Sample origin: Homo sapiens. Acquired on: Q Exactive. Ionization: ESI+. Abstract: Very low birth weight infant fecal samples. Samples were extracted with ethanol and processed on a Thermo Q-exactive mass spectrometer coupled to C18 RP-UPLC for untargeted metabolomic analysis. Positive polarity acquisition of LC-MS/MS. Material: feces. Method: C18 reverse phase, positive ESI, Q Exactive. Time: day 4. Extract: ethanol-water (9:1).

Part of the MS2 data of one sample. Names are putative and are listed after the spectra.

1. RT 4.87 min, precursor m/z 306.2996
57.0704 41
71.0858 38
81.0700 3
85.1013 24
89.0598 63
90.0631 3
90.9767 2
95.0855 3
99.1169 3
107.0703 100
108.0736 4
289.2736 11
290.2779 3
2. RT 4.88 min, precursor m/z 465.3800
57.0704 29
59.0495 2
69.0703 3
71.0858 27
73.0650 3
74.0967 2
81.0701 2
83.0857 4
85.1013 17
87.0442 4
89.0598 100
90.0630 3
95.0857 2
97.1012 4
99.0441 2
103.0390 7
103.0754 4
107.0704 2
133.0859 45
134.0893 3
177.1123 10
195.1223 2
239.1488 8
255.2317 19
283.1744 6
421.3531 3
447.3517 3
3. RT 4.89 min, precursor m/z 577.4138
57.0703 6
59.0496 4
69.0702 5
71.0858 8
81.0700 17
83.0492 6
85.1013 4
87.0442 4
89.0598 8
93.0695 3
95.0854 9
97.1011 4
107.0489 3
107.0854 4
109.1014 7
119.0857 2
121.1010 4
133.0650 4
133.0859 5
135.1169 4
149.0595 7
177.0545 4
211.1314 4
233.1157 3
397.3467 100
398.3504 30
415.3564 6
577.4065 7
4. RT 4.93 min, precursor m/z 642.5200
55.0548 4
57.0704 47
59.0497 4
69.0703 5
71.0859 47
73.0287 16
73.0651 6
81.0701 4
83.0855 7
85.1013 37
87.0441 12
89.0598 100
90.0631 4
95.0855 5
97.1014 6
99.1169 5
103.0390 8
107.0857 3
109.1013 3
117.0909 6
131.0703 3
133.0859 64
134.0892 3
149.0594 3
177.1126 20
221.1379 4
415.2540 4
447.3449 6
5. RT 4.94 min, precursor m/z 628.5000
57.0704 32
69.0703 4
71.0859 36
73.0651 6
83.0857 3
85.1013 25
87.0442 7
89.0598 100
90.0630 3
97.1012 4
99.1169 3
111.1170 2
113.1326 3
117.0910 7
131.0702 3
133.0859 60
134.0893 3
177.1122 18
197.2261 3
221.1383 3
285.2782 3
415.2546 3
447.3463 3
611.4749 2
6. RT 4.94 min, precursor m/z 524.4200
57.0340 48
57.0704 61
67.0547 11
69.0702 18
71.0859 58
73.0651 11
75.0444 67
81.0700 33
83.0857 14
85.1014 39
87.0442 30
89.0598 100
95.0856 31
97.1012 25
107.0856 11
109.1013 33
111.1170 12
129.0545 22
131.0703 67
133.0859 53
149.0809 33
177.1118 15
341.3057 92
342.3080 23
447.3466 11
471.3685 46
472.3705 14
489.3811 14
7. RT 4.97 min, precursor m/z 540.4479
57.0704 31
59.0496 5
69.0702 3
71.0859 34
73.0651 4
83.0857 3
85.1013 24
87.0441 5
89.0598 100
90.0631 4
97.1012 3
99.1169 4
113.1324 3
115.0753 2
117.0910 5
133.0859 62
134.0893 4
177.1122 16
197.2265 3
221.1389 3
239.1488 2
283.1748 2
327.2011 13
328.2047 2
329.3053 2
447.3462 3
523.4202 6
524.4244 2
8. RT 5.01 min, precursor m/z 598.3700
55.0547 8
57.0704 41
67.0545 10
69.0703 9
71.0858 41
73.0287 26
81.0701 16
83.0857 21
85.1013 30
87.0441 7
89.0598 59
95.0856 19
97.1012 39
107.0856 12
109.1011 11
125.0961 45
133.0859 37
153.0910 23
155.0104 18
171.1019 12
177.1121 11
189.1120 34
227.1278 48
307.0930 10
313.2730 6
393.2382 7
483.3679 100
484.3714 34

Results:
1 (306.2996): Ion C17H40NO3+, likely [M+NH4]+ of C17H36O3; structure open. Likely class: Organooxygen compounds.
Candidates for C17H36O3 [M+NH4]+, with the chance of each: 0.17 2-(2-tridecoxyethoxy)ethanol, CCCCCCCCCCCCCOCCOCCO; 0.83 not listed
Peaks: 57.0704 C4H9+; 71.0858 C5H11+; 85.1013 C6H13+; 107.0703 C4H11O3+; 289.2736 C17H37O3+
2 (465.3800): Ion C25H53O7+, likely [M+H]+ of C25H52O7; structure open. Likely class: Organooxygen compounds.
Candidates for C25H52O7 [M+H]+, with the chance of each: 0.30 CCCCCCCCCCCCCOCCOCCOCCOCCOCCOCCO; 0.12 CC(C)CCCCCCCCCCOCCOCCOCCOCCOCCOCCO; 0.58 not listed
Peaks: 57.0704 C4H9+; 71.0858 C5H11+; 85.1013 C6H13+; 87.0442 C4H7O2+; 103.0390 C4H7O3+; 239.1488 C10H23O6+; 255.2317 C16H31O2+; 283.1744 C12H27O7+
3 (577.4138): Ion C34H57O7+, likely [M+H]+ of C34H56O7; structure open. Likely class: Steroids and steroid derivatives.
Candidates for C34H56O7 [M+H]+, with the chance of each: 0.11 CC(C)C(C)CCC(C)C1CCC2C3C(=O)C=C4CC(OC5OC(CO)C(O)C(O)C5O)CCC4(C)C3CCC12C (in silico); 0.04 CC(C)C(C)CCC(C)C1CCC2C3CC=C4CC(OC5OC(CO)C(O)C(O)C5O)CCC4(C)C3C(=O)CC12C; 0.85 not listed
Peaks: 57.0703 C4H9+; 59.0496 C3H7O+; 69.0702 C5H9+; 71.0858 C5H11+; 81.0700 C6H9+; 83.0492 C5H7O+; 85.1013 C6H13+; 87.0442 C4H7O2+; 95.0854 C7H11+; 109.1014 C8H13+; 135.1169 C10H15+; 149.0595 C9H9O2+; 177.0545 C10H9O3+; 397.3467 C28H45O+; 415.3564 C28H47O2+; 577.4065 precursor
4 (642.5200): Ion C33H72NO10+, likely [M+NH4]+ of C33H68O10; structure open. Likely class: Organooxygen compounds.
Candidates for C33H68O10 [M+NH4]+, with the chance of each: 0.30 CCCCCCCCCCCCCCCOCCOCCOCCOCCOCCOCCOCCOCCOCCO; 0.70 not listed
Peaks: 57.0704 C4H9+; 69.0703 C5H9+; 71.0859 C5H11+; 73.0287 C3H5O2+; 73.0651 C4H9O+; 81.0701 C6H9+; 83.0855 C6H11+; 85.1013 C6H13+; 87.0441 C4H7O2+; 89.0598 C4H9O2+; 95.0855 C7H11+; 97.1014 C7H13+; 99.1169 C7H15+; 103.0390 C4H7O3+; 117.0909 C6H13O2+; 133.0859 C6H13O3+; 177.1126 C8H17O4+; 221.1379 C10H21O5+
5 (628.5000): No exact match. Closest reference: Polidocanol, CCCCCCCCCCCCOCCOCCOCCOCCOCCOCCOCCOCCOCCO ([M+NH4]+ 600.4681), shifted by +28.0313 (+C2H4). Likely C32H66O10, observed as [M+NH4]+. Reads as C2H4 more (chain two carbons longer, or two methyls).
Peaks: 57.0704 C4H9+; 69.0703 C5H9+; 71.0859 C5H11+; 73.0651 C4H9O+; 83.0857 C6H11+; 85.1013 C6H13+; 87.0442 C4H7O2+; 89.0598 C4H9O2+; 97.1012 C7H13+; 99.1169 C7H15+; 111.1170 C8H15+; 113.1326 C8H17+; 117.0910 C6H13O2+; 131.0702 C6H11O3+; 133.0859 C6H13O3+; 177.1122 C8H17O4+; 197.2261 C14H29+; 221.1383 C10H21O5+; 285.2782 C18H37O2+; 415.2546 C18H39O10+; 611.4749 C32H67O10+
6 (524.4200): Ion C27H58NO8+, likely [M+NH4]+ of C27H54O8; structure open. Likely class: Glycerolipids.
Candidates for C27H54O8 [M+NH4]+, with the chance of each: 0.43 CCCCCCCCCCCCCCCCCC(=O)OCC(O)COCC(O)COCC(O)CO; 0.04 CC(C)CCCCCCCCCCCCCCC(=O)OCC(O)COCC(O)COCC(O)CO; 0.03 1,3-bis(2,3-dihydroxypropoxy)propan-2-yl octadecanoate, CCCCCCCCCCCCCCCCCC(=O)OC(COCC(O)CO)COCC(O)CO; 0.50 not listed
Peaks: 57.0340 C3H5O+; 57.0704 C4H9+; 67.0547 C5H7+; 69.0702 C5H9+; 71.0859 C5H11+; 73.0651 C4H9O+; 75.0444 C3H7O2+; 81.0700 C6H9+; 83.0857 C6H11+; 85.1014 C6H13+; 87.0442 C4H7O2+; 95.0856 C7H11+; 97.1012 C7H13+; 107.0856 C8H11+; 109.1013 C8H13+; 111.1170 C8H15+; 129.0545 C6H9O3+; 131.0703 C6H11O3+; 149.0809 C6H13O4+; 471.3685 C27H51O6+; 489.3811 C27H53O7+
7 (540.4479): Ion C28H62NO8+, likely [M+NH4]+ of C28H58O8; structure open. Likely class: Organooxygen compounds.
Candidates for C28H58O8 [M+NH4]+, with the chance of each: 0.48 CCCCCCCCCCCCCCOCCOCCOCCOCCOCCOCCOCCO; 0.52 not listed
Peaks: 57.0704 C4H9+; 59.0496 C3H7O+; 71.0859 C5H11+; 73.0651 C4H9O+; 85.1013 C6H13+; 87.0441 C4H7O2+; 117.0910 C6H13O2+; 327.2011 C14H31O8+; 523.4202 C28H59O8+
8 (598.3700): The ion is C28H57NO10P+. Likely class: Glycerophospholipids.
Peaks: 55.0547 C4H7+; 57.0704 C4H9+; 67.0545 C5H7+; 69.0703 C5H9+; 71.0858 C5H11+; 73.0287 C3H5O2+; 81.0701 C6H9+; 83.0857 C6H11+; 85.1013 C6H13+; 87.0441 C4H7O2+; 89.0598 C4H9O2+; 95.0856 C7H11+; 97.1012 C7H13+; 107.0856 C8H11+; 109.1011 C8H13+; 125.0961 C8H13O+; 133.0859 C6H13O3+; 153.0910 C9H13O2+; 155.0104 C3H8O5P+; 171.1019 C9H15O3+; 177.1121 C8H17O4+; 189.1120 C9H17O4+; 227.1278 C12H19O4+; 307.0930 C12H20O7P+; 313.2730 C19H37O3+; 393.2382 C19H38O6P+
